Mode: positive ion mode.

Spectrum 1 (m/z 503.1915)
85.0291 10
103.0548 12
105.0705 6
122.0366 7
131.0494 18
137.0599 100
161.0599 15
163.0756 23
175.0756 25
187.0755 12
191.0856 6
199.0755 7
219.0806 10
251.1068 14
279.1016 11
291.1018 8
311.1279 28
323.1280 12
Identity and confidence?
Composition C26H31O10+; not identified further. CE 27.5.
Peak formulas, by exact mass: 85.0291: C4H5O2+; 103.0548: C8H7+; 105.0705: C8H9+; 131.0494: C9H7O+; 137.0599: C8H9O2+; 161.0599: C10H9O2+; 163.0756: C10H11O2+; 175.0756: C11H11O2+; 187.0755: C12H11O2+; 191.0856: C15H11+; 199.0755: C13H11O2+; 219.0806: C16H11O+; 251.1068: C17H15O2+; 279.1016: C18H15O3+; 291.1018: C19H15O3+; 311.1279: C19H19O4+; 323.1280: C20H19O4+

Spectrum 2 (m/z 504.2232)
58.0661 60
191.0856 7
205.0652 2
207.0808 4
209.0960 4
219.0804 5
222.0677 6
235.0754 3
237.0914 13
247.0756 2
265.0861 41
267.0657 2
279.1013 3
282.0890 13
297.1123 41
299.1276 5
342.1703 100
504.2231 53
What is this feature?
Composition C26H34NO9+; not identified further. CE 27.5.
Peak formulas, by exact mass: 58.0661: C3H8N+; 191.0856: C15H11+; 207.0808: C15H11O+; 219.0804: C16H11O+; 237.0914: C16H13O2+; 265.0861: C17H13O3+; 282.0890: C17H14O4+•; 297.1123: C18H17O4+; 299.1276: C18H19O4+; 342.1703: C20H24NO4+; 504.2231: C26H34NO9+ (precursor)
Possible structures for C26H34NO9 [M]+ (probability): COc1ccc2c(c1O)-c1c(OC3OC(CO)C(O)C(O)C3O)c(OC)cc3c1C(C2)[N+](C)(C)CC3 (in silico), p=0.08; COc1cc2c3c(c1O)-c1c(ccc(OC)c1OC1OC(CO)C(O)C(O)C1O)CC3[N+](C)(C)CC2 (in silico), p=0.03; COc1ccc2c(c1O)-c1c(OC)c(OC3OC(CO)C(O)C(O)C3O)cc3c1C(C2)[N+](C)(C)CC3 (in silico), p=0.03; other, p=0.86

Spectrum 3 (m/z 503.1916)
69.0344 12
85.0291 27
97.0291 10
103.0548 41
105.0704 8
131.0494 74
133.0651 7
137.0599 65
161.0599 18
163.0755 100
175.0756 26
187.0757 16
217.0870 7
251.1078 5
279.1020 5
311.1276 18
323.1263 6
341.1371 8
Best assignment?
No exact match. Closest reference: olivil 4-O-glucopyranoside, COc1cc(CC2(O)COC(c3ccc(OC4OC(CO)C(O)C(O)C4O)c(OC)c3)C2CO)ccc1O ([M+H-H2O]+ 521.2017), shifted by -18.0106 (-H2O). That gives C26H31O10+. The formula is firmer than the structure. CE 27.5.
Peak formulas, by exact mass: 103.0548: C8H7+; 105.0704: C8H9+; 131.0494: C9H7O+; 133.0651: C9H9O+; 137.0599: C8H9O2+; 161.0599: C10H9O2+; 163.0755: C10H11O2+; 175.0756: C11H11O2+; 187.0757: C12H11O2+; 217.0870: C13H13O3+; 279.1020: C18H15O3+; 311.1276: C19H19O4+

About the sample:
Species named by the depositors: Zanthoxylum armatum
MS platform: Q Exactive
Project: Reference metabolome of Zanthoxylum armatum, several tissues, redundant spectra removed
